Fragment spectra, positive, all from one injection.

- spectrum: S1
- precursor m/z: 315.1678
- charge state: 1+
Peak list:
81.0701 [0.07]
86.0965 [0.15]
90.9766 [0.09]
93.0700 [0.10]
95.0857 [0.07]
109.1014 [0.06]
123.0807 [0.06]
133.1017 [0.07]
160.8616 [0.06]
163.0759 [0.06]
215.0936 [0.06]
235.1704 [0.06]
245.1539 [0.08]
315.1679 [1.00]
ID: Composition C16H24N2NaO3+; not identified further. Another ion of the same compound would help confirm this. Estimated probability 0.96. Observed at 3.6 min.
Peaks: m/z 315.1679 C16H24N2NaO3+ precursor; m/z 245.1539 C16H21O2+ (H3N2NaO lost); m/z 235.1704 C15H23O2+ (CHN2NaO lost); m/z 215.0936 C13H13NO2+•; m/z 163.0759 C10H11O2+ (C6H13N2NaO lost); m/z 133.1017 C10H13+ (C6H11N2NaO3 lost); m/z 123.0807 C8H11O+ (C8H13N2NaO2 lost); m/z 109.1014 C8H13+; m/z 95.0857 C7H11+; m/z 93.0700 C7H9+; m/z 86.0965 C5H12N+; m/z 81.0701 C6H9+

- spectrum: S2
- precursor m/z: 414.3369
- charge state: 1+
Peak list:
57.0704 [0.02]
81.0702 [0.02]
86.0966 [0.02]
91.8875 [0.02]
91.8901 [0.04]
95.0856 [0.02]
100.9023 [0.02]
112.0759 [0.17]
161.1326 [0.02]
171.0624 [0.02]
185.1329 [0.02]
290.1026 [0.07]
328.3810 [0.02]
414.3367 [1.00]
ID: Composition C27H44NO2+; not identified further. Likely class: Steroids and steroid derivatives. Estimated probability 0.93. Observed at 3.6 min.
Peaks: m/z 414.3367 C27H44NO2+ precursor; m/z 185.1329 C14H17+; m/z 161.1326 C12H17+; m/z 112.0759 C6H10NO+; m/z 95.0856 C7H11+; m/z 86.0966 C5H12N+; m/z 81.0702 C6H9+; m/z 57.0704 C4H9+
Chance of each structure for C27H43NO2 [M+H]+: CC(C)CCCC(C)C1CCC2C3CC(=O)C4=CC(=NO)CCC4(C)C3CCC12C (0.10); CC(C)CCCC(C)C1CCC2C3CC(=O)C4=CC(N=O)CCC4(C)C3CCC12C (0.09); CC(C)CCCC(C)C1CCC2C3CC(=O)C4=CNC(=O)CCC4(C)C3CCC12C (0.05); CC(CN1CCCC(=O)C1)C1CCC2C3CC=C4CC(O)CCC4(C)C3CCC12C (0.05); CC(CC1CCN(C)C1=O)C1CCC2C3CC=C4CC(O)CCC4(C)C3CCC12C (0.04); something else (0.67)

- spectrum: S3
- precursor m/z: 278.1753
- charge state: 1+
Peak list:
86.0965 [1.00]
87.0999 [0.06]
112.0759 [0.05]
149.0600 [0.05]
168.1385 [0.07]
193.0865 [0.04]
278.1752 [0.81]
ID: Composition C16H24NO3+; not identified further. Likely class: Piperidines. Estimated probability 1.00. Observed at 3.6 min.
Peaks: m/z 278.1752 C16H24NO3+ precursor; m/z 193.0865 C11H13O3+ (C5H11N lost); m/z 168.1385 C10H18NO+ (C6H6O2 lost); m/z 149.0600 C9H9O2+ (C7H15NO lost); m/z 112.0759 C6H10NO+ (C10H14O2 lost); m/z 86.0965 C5H12N+ (C11H12O3 lost)

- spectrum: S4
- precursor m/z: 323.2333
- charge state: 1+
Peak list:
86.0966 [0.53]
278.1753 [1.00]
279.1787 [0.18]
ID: Best formula C18H30N2O3 as [M+H]+; not identified further. Observed at 3.6 min.
Peaks: m/z 278.1753 C16H24NO3+ (C2H7N lost); m/z 86.0966 C5H12N+

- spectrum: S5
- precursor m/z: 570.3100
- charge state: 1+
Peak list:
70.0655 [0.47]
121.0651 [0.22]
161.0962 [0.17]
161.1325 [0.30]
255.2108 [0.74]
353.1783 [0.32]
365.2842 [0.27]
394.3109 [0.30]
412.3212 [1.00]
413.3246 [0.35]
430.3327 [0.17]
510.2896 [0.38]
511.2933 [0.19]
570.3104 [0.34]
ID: Likely formula C29H47NO8S ([M+H]+, ion C29H48NO8S+). Likely class: Steroids and steroid derivatives. Estimated probability 0.94. Observed at 3.7 min.
Peaks: m/z 570.3104 C29H48NO8S+ precursor; m/z 510.2896 C27H44NO6S+ (C2H4O2 lost); m/z 430.3327 C27H44NO3+ (C2H4O5S lost); m/z 412.3212 C27H42NO2+ (C2H6O6S lost); m/z 394.3109 C27H40NO+ (C2H8O7S lost); m/z 365.2842 C26H37O+; m/z 353.1783 C19H29O4S+; m/z 255.2108 C19H27+; m/z 161.1325 C12H17+; m/z 161.0962 C11H13O+; m/z 121.0651 C8H9O+; m/z 70.0655 C4H8N+

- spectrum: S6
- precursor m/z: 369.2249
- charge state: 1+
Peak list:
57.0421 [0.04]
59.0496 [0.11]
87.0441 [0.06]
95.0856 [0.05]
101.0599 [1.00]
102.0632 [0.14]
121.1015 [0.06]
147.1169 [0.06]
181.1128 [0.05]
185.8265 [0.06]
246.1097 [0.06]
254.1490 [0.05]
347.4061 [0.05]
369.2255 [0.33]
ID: Likely formula C18H34O6 ([M+Na]+, ion C18H34NaO6+). Another ion of the same compound would help confirm this. Estimated probability 0.90. Observed at 3.7 min.
Peaks: m/z 369.2255 C18H34NaO6+ precursor; m/z 147.1169 C11H15+; m/z 121.1015 C9H13+; m/z 101.0599 C5H9O2+; m/z 95.0856 C7H11+; m/z 87.0441 C4H7O2+; m/z 59.0496 C3H7O+

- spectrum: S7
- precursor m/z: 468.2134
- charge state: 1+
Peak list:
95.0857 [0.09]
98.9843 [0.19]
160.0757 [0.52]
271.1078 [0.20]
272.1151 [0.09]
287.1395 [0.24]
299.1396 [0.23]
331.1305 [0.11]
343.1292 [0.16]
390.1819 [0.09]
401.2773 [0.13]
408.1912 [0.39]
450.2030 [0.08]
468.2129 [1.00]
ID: Likely formula C25H29N3O6 ([M+H]+, ion C25H30N3O6+). Likely class: Tetrapyrroles and derivatives. Estimated probability 0.93. Observed at 3.9 min.
Peaks: m/z 468.2129 C25H30N3O6+ precursor; m/z 450.2030 C25H28N3O5+ (H2O lost); m/z 408.1912 C23H26N3O4+ (C2H4O2 lost); m/z 390.1819 C23H24N3O3+ (C2H6O3 lost); m/z 343.1292 C18H19N2O5+ (C7H11NO lost); m/z 331.1305 C17H19N2O5+ (C8H11NO lost); m/z 299.1396 C17H19N2O3+ (C8H11NO3 lost); m/z 287.1395 C16H19N2O3+ (C9H11NO3 lost); m/z 272.1151 C15H16N2O3+•; m/z 271.1078 C15H15N2O3+ (C10H15NO3 lost); m/z 160.0757 C10H10NO+; m/z 95.0857 C7H11+

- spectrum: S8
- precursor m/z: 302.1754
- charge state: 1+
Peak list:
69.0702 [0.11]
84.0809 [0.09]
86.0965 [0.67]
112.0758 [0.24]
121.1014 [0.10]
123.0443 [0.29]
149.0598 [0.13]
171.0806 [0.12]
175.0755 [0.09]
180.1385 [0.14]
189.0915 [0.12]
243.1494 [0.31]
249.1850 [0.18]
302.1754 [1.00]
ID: Likely formula C18H23NO3 ([M+H]+, ion C18H24NO3+). Estimated probability 0.90. Observed at 4.0 min.
Peaks: m/z 302.1754 C18H24NO3+ precursor; m/z 189.0915 C12H13O2+ (C6H11NO lost); m/z 180.1385 C11H18NO+ (C7H6O2 lost); m/z 175.0755 C11H11O2+ (C7H13NO lost); m/z 171.0806 C12H11O+ (C6H13NO2 lost); m/z 149.0598 C9H9O2+ (C9H15NO lost); m/z 123.0443 C7H7O2+ (C11H17NO lost); m/z 121.1014 C9H13+ (C9H11NO3 lost); m/z 112.0758 C6H10NO+ (C12H14O2 lost); m/z 86.0965 C5H12N+; m/z 84.0809 C5H10N+; m/z 69.0702 C5H9+
Chance of each structure for C18H23NO3 [M+H]+: O=C(C=CC=CCCc1ccc(O)c(O)c1)N1CCCCC1 (in silico) (0.22); something else (0.78)
